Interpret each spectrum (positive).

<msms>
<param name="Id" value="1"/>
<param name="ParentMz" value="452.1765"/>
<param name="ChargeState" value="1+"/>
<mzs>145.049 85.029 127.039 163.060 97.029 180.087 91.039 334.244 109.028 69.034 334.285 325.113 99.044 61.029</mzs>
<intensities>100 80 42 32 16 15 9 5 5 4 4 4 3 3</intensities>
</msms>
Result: C18H30NO12+; most likely C18H26O12 as [M+NH4]+. No structure assigned. Eluted at 1.9 min.
Ranked candidates for C18H26O12 [M+NH4]+: OCC1OC(OCC2OC(Oc3ccc(O)cc3)C(O)C(O)C2O)C(O)C(O)C1O 0.07; OCC1OC(OC2C(Oc3ccc(O)cc3)OC(CO)C(O)C2O)C(O)C(O)C1O 0.05; not listed 0.88
Peak formulas, by exact mass: m/z 69.034 C4H5O+; m/z 85.029 C4H5O2+; m/z 91.039 C3H7O3+; m/z 97.029 C5H5O2+; m/z 109.028 C6H5O2+; m/z 127.039 C6H7O3+; m/z 145.049 C6H9O4+; m/z 163.060 C6H11O5+; m/z 180.087 C6H14NO5+

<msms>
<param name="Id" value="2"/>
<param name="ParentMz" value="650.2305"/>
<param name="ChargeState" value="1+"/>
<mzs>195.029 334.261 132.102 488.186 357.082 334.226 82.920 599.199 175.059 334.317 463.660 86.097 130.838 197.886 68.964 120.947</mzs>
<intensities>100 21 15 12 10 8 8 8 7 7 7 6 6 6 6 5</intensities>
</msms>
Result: Unassigned. Eluted at 1.9 min.

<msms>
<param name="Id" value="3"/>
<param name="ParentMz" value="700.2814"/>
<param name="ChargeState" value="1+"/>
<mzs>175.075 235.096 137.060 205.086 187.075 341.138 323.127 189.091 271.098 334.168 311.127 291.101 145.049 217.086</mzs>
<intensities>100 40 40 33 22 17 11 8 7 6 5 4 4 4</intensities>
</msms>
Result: Neutral formula C32H42O16 ([M+NH4]+); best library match Pinoresinol diglucoside, SMILES COc1cc(C2OCC3C(c4ccc(OC5OC(CO)C(O)C(O)C5O)c(OC)c4)OCC23)ccc1OC1OC(CO)C(O)C(O)C1O. No standard was run, so an isomer is possible. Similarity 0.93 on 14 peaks. Eluted at 3.9 min.
Peak formulas, by exact mass: m/z 137.060 C8H9O2+; m/z 175.075 C11H11O2+; m/z 187.075 C12H11O2+; m/z 189.091 C12H13O2+; m/z 205.086 C12H13O3+; m/z 217.086 C13H13O3+; m/z 235.096 C13H15O4+; m/z 271.098 C16H15O4+; m/z 291.101 C19H15O3+; m/z 311.127 C19H19O4+; m/z 323.127 C20H19O4+; m/z 341.138 C20H21O5+

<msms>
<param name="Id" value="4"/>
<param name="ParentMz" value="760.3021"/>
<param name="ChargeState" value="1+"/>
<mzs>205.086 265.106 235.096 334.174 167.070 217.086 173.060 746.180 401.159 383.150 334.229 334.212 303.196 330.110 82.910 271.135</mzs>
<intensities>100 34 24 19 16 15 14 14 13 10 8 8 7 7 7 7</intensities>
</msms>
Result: C34H46O18, [M+NH4]+: Eleutheroside E or an isomer (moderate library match). c1c(C2OCC3C(c4cc(OC)c(OC5OC(CO)C(O)C(O)C5O)c(OC)c4)OCC23)cc(OC)c(OC2OC(CO)C(O)C(O)C2O)c1OC. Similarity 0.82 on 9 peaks. Eluted at 4.0 min.
Peak formulas, by exact mass: m/z 167.070 C9H11O3+; m/z 173.060 C11H9O2+; m/z 205.086 C12H13O3+; m/z 217.086 C13H13O3+; m/z 235.096 C13H15O4+; m/z 265.106 C14H17O5+; m/z 383.150 C22H23O6+; m/z 401.159 C22H25O7+

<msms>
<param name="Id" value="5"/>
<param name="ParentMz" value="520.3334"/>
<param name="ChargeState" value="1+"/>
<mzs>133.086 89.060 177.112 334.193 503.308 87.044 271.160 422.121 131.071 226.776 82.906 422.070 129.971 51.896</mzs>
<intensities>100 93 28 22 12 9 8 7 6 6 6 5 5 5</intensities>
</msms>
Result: Formula C22H46O12, ion [M+NH4]+. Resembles undecaethylene glycol (O(CCOCCOCCO)CCOCCOCCOCCOCCOCCOCCOCCO) but not peak for peak; possibly an isomer. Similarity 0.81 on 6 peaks. Eluted at 4.1 min.
Peak formulas, by exact mass: m/z 87.044 C4H7O2+; m/z 89.060 C4H9O2+; m/z 131.071 C6H11O3+; m/z 133.086 C6H13O3+; m/z 177.112 C8H17O4+; m/z 503.308 C22H47O12+ (loss of NH3)

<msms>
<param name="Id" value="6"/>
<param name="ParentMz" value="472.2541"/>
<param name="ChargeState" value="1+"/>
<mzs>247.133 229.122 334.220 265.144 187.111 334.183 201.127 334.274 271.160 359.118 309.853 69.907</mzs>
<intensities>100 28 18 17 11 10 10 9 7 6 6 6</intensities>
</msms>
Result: C23H38NO9+; most likely C23H34O9 as [M+NH4]+. No structure assigned. Eluted at 4.6 min.
Peak formulas, by exact mass: m/z 187.111 C13H15O+; m/z 201.127 C14H17O+; m/z 229.122 C15H17O2+; m/z 247.133 C15H19O3+; m/z 265.144 C15H21O4+

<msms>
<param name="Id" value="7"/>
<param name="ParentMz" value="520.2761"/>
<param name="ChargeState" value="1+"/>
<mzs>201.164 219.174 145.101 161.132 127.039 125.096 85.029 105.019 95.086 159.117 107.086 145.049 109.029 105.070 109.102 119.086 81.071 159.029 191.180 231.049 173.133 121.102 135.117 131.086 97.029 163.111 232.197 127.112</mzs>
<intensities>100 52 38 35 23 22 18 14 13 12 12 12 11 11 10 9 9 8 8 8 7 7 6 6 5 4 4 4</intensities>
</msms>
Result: C24H42NO11+; most likely C24H38O11 as [M+NH4]+. No structure assigned. Eluted at 4.7 min.
Peak formulas, by exact mass: m/z 81.071 C6H9+; m/z 85.029 C4H5O2+; m/z 95.086 C7H11+; m/z 97.029 C5H5O2+; m/z 105.019 C3H5O4+; m/z 105.070 C8H9+; m/z 107.086 C8H11+; m/z 109.029 C6H5O2+; m/z 109.102 C8H13+; m/z 119.086 C9H11+; m/z 121.102 C9H13+; m/z 125.096 C8H13O+; m/z 127.039 C6H7O3+; m/z 127.112 C8H15O+; m/z 131.086 C10H11+; m/z 135.117 C10H15+; m/z 145.049 C6H9O4+; m/z 145.101 C11H13+; m/z 159.029 C6H7O5+; m/z 159.117 C12H15+; m/z 161.132 C12H17+; m/z 163.111 C11H15O+; m/z 173.133 C13H17+; m/z 191.180 C14H23+; m/z 201.164 C15H21+; m/z 219.174 C15H23O+; m/z 231.049 C9H11O7+

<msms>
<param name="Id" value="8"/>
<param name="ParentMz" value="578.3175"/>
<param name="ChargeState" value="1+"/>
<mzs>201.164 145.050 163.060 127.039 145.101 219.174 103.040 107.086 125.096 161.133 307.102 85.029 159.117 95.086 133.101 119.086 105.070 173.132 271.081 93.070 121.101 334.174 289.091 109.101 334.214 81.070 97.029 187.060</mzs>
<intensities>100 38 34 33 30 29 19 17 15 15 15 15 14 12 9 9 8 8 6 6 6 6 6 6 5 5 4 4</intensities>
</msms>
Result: C27H48NO12+; most likely C27H44O12 as [M+NH4]+. No structure assigned. Eluted at 4.7 min.
Peak formulas, by exact mass: m/z 81.070 C6H9+; m/z 85.029 C4H5O2+; m/z 93.070 C7H9+; m/z 95.086 C7H11+; m/z 97.029 C5H5O2+; m/z 103.040 C4H7O3+; m/z 105.070 C8H9+; m/z 107.086 C8H11+; m/z 109.101 C8H13+; m/z 119.086 C9H11+; m/z 121.101 C9H13+; m/z 125.096 C8H13O+; m/z 127.039 C6H7O3+; m/z 133.101 C10H13+; m/z 145.050 C6H9O4+; m/z 145.101 C11H13+; m/z 159.117 C12H15+; m/z 161.133 C12H17+; m/z 163.060 C6H11O5+; m/z 173.132 C13H17+; m/z 187.060 C8H11O5+; m/z 201.164 C15H21+; m/z 219.174 C15H23O+; m/z 271.081 C12H15O7+; m/z 289.091 C12H17O8+; m/z 307.102 C12H19O9+

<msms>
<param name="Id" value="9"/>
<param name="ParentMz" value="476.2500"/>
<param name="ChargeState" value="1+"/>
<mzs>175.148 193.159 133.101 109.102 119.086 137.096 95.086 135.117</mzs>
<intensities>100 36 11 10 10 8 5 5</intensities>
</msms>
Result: C22H38NO10+; most likely C22H34O10 as [M+NH4]+. No structure assigned. Eluted at 4.8 min.
Ranked candidates for C22H34O10 [M+NH4]+: CC1=CC(=O)CC(C)(C)C1CCC(C)OC1OC(COC(=O)CC(=O)O)C(O)C(O)C1O 0.26; not listed 0.74
Peak formulas, by exact mass: m/z 95.086 C7H11+; m/z 109.102 C8H13+; m/z 119.086 C9H11+; m/z 133.101 C10H13+; m/z 135.117 C10H15+; m/z 137.096 C9H13O+; m/z 175.148 C13H19+; m/z 193.159 C13H21O+

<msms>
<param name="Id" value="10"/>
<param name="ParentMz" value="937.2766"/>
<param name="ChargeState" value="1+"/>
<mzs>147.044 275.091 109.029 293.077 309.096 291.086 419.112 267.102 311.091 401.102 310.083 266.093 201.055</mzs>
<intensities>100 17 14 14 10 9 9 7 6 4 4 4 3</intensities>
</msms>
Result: No confident match or formula. Eluted at 4.9 min.

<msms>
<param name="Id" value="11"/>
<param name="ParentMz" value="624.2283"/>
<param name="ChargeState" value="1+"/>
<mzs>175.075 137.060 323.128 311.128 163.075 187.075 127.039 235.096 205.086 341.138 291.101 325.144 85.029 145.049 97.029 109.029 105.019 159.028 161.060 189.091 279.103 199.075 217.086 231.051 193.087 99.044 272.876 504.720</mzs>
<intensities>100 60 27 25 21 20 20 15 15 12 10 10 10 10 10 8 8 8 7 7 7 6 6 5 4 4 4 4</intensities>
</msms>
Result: C29H38NO14+; most likely C29H34O14 as [M+NH4]+. No structure assigned. Eluted at 5.0 min.
Ranked candidates for C29H34O14 [M+NH4]+: COc1cc(C2OCC3C(c4ccc(OC5OC(COC(=O)CC(=O)O)C(O)C(O)C5O)c(OC)c4)OCC23)ccc1O (in silico) 0.15; not listed 0.85
Peak formulas, by exact mass: m/z 85.029 C4H5O2+; m/z 97.029 C5H5O2+; m/z 99.044 C5H7O2+; m/z 105.019 C3H5O4+; m/z 109.029 C6H5O2+; m/z 127.039 C6H7O3+; m/z 137.060 C8H9O2+; m/z 145.049 C6H9O4+; m/z 159.028 C6H7O5+; m/z 161.060 C10H9O2+; m/z 163.075 C10H11O2+; m/z 175.075 C11H11O2+; m/z 187.075 C12H11O2+; m/z 189.091 C12H13O2+; m/z 193.087 C11H13O3+; m/z 199.075 C13H11O2+; m/z 205.086 C12H13O3+; m/z 217.086 C13H13O3+; m/z 231.051 C9H11O7+; m/z 235.096 C13H15O4+; m/z 279.103 C18H15O3+; m/z 291.101 C19H15O3+; m/z 311.128 C19H19O4+; m/z 323.128 C20H19O4+; m/z 325.144 C20H21O4+; m/z 341.138 C20H21O5+

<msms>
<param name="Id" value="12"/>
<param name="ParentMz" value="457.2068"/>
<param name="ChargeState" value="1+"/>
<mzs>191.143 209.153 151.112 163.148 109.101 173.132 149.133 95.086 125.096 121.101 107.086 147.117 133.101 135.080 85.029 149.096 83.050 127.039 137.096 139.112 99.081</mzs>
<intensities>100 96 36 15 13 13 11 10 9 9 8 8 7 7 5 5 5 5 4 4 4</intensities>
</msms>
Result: Composition C22H33O10+; not identified further. Eluted at 5.1 min.
Peak formulas, by exact mass: m/z 83.050 C5H7O+; m/z 85.029 C4H5O2+; m/z 95.086 C7H11+; m/z 107.086 C8H11+; m/z 109.101 C8H13+; m/z 121.101 C9H13+; m/z 125.096 C8H13O+; m/z 127.039 C6H7O3+; m/z 133.101 C10H13+; m/z 135.080 C9H11O+; m/z 137.096 C9H13O+; m/z 147.117 C11H15+; m/z 149.096 C10H13O+; m/z 149.133 C11H17+; m/z 151.112 C10H15O+; m/z 163.148 C12H19+; m/z 173.132 C13H17+; m/z 191.143 C13H19O+; m/z 209.153 C13H21O2+

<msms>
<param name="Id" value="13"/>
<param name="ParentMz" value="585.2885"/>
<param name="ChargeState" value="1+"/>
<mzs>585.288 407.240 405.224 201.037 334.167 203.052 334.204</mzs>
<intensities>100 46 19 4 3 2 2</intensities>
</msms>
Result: C27H46NaO12+; most likely C27H46O12 as [M+Na]+. No structure assigned. Eluted at 5.1 min.
Peak formulas, by exact mass: m/z 201.037 C6H10NaO6+; m/z 203.052 C6H12NaO6+; m/z 405.224 C21H34NaO6+ (loss of C6H12O6); m/z 407.240 C21H36NaO6+ (loss of C6H10O6); m/z 585.288 precursor

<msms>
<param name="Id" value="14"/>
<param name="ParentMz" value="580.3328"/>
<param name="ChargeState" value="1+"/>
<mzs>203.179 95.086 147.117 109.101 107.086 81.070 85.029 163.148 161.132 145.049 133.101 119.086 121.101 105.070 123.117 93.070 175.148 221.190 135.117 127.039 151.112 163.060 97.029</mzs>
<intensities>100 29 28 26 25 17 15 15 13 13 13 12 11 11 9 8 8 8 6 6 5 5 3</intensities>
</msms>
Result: C27H50NO12+; most likely C27H46O12 as [M+NH4]+. No structure assigned. Eluted at 5.1 min.
Peak formulas, by exact mass: m/z 81.070 C6H9+; m/z 85.029 C4H5O2+; m/z 93.070 C7H9+; m/z 95.086 C7H11+; m/z 105.070 C8H9+; m/z 107.086 C8H11+; m/z 109.101 C8H13+; m/z 119.086 C9H11+; m/z 121.101 C9H13+; m/z 123.117 C9H15+; m/z 127.039 C6H7O3+; m/z 133.101 C10H13+; m/z 135.117 C10H15+; m/z 145.049 C6H9O4+; m/z 147.117 C11H15+; m/z 151.112 C10H15O+; m/z 161.132 C12H17+; m/z 163.060 C6H11O5+; m/z 163.148 C12H19+; m/z 175.148 C13H19+; m/z 203.179 C15H23+; m/z 221.190 C15H25O+

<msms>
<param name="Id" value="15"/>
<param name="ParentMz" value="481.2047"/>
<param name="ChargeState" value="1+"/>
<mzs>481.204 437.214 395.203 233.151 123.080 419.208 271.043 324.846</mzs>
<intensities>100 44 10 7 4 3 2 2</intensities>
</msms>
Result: C22H34NaO10+; most likely C22H34O10 as [M+Na]+. No structure assigned. Eluted at 5.1 min.
Ranked candidates for C22H34O10 [M+Na]+: CC1=CC(=O)CC(C)(C)C1CCC(C)OC1OC(COC(=O)CC(=O)O)C(O)C(O)C1O 0.35; not listed 0.65
Peak formulas, by exact mass: m/z 123.080 C8H11O+; m/z 233.151 C13H22NaO2+; m/z 271.043 C9H12NaO8+; m/z 395.203 C19H32NaO7+ (loss of C3H2O3); m/z 437.214 C21H34NaO8+ (loss of CO2); m/z 481.204 precursor

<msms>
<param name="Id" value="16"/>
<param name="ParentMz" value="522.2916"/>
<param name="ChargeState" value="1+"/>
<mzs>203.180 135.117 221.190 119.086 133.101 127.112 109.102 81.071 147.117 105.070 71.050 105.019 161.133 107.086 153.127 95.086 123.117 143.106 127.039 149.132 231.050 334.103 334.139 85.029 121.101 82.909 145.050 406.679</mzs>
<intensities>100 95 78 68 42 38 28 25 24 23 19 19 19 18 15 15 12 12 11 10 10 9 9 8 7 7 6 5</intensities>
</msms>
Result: C24H44NO11+; most likely C24H40O11 as [M+NH4]+. No structure assigned. Eluted at 5.1 min.
Peak formulas, by exact mass: m/z 71.050 C4H7O+; m/z 81.071 C6H9+; m/z 85.029 C4H5O2+; m/z 95.086 C7H11+; m/z 105.019 C3H5O4+; m/z 105.070 C8H9+; m/z 107.086 C8H11+; m/z 109.102 C8H13+; m/z 119.086 C9H11+; m/z 121.101 C9H13+; m/z 123.117 C9H15+; m/z 127.039 C6H7O3+; m/z 127.112 C8H15O+; m/z 133.101 C10H13+; m/z 135.117 C10H15+; m/z 143.106 C8H15O2+; m/z 145.050 C6H9O4+; m/z 147.117 C11H15+; m/z 149.132 C11H17+; m/z 153.127 C10H17O+; m/z 161.133 C12H17+; m/z 203.180 C15H23+; m/z 221.190 C15H25O+; m/z 231.050 C9H11O7+

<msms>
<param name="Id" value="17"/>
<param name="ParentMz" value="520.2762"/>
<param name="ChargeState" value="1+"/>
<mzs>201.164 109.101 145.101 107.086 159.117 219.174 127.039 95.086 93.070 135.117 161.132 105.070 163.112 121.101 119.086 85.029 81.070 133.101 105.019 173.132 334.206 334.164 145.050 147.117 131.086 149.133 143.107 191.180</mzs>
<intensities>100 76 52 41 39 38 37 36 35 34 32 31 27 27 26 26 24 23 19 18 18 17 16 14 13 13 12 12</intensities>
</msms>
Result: C24H42NO11+; most likely C24H38O11 as [M+NH4]+. No structure assigned. Eluted at 5.3 min.
Peak formulas, by exact mass: m/z 81.070 C6H9+; m/z 85.029 C4H5O2+; m/z 93.070 C7H9+; m/z 95.086 C7H11+; m/z 105.019 C3H5O4+; m/z 105.070 C8H9+; m/z 107.086 C8H11+; m/z 109.101 C8H13+; m/z 119.086 C9H11+; m/z 121.101 C9H13+; m/z 127.039 C6H7O3+; m/z 131.086 C10H11+; m/z 133.101 C10H13+; m/z 135.117 C10H15+; m/z 143.107 C8H15O2+; m/z 145.050 C6H9O4+; m/z 145.101 C11H13+; m/z 147.117 C11H15+; m/z 149.133 C11H17+; m/z 159.117 C12H15+; m/z 161.132 C12H17+; m/z 163.112 C11H15O+; m/z 173.132 C13H17+; m/z 191.180 C14H23+; m/z 201.164 C15H21+; m/z 219.174 C15H23O+

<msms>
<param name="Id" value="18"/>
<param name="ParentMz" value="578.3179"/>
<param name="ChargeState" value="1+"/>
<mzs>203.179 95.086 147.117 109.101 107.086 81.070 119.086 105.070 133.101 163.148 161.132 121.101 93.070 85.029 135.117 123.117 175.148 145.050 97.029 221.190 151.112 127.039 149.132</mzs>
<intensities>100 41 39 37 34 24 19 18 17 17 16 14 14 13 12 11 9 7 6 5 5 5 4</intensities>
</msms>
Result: C27H48NO12+; most likely C27H44O12 as [M+NH4]+. No structure assigned. Eluted at 5.3 min.
Peak formulas, by exact mass: m/z 81.070 C6H9+; m/z 85.029 C4H5O2+; m/z 93.070 C7H9+; m/z 95.086 C7H11+; m/z 97.029 C5H5O2+; m/z 105.070 C8H9+; m/z 107.086 C8H11+; m/z 109.101 C8H13+; m/z 119.086 C9H11+; m/z 121.101 C9H13+; m/z 123.117 C9H15+; m/z 127.039 C6H7O3+; m/z 133.101 C10H13+; m/z 135.117 C10H15+; m/z 145.050 C6H9O4+; m/z 147.117 C11H15+; m/z 151.112 C10H15O+; m/z 161.132 C12H17+; m/z 163.148 C12H19+; m/z 175.148 C13H19+; m/z 203.179 C15H23+; m/z 221.190 C15H25O+

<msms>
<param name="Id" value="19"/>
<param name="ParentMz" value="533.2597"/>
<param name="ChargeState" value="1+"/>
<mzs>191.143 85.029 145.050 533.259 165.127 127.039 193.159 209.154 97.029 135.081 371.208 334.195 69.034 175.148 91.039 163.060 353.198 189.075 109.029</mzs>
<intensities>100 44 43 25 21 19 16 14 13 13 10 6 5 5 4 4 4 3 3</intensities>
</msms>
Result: Composition C25H41O12+; not identified further. Eluted at 5.3 min.
Peak formulas, by exact mass: m/z 69.034 C4H5O+; m/z 85.029 C4H5O2+; m/z 91.039 C3H7O3+; m/z 97.029 C5H5O2+; m/z 127.039 C6H7O3+; m/z 135.081 C9H11O+; m/z 145.050 C6H9O4+; m/z 165.127 C11H17O+; m/z 175.148 C13H19+; m/z 191.143 C13H19O+; m/z 193.159 C13H21O+; m/z 209.154 C13H21O2+; m/z 371.208 C19H31O7+ (loss of C6H10O5); m/z 533.259 precursor

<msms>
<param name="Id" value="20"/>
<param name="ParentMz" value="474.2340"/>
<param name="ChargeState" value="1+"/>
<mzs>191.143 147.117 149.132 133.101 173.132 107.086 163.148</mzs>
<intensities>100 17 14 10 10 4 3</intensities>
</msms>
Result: C22H36NO10+; most likely C22H32O10 as [M+NH4]+. No structure assigned. Eluted at 5.4 min.
Peak formulas, by exact mass: m/z 133.101 C10H13+; m/z 147.117 C11H15+; m/z 149.132 C11H17+; m/z 173.132 C13H17+; m/z 191.143 C13H19O+

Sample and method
Organism: Symphytum officinale
MS platform: Orbitrap Fusion
Setting: botanical garden, adult live plants
Material: flower
Project: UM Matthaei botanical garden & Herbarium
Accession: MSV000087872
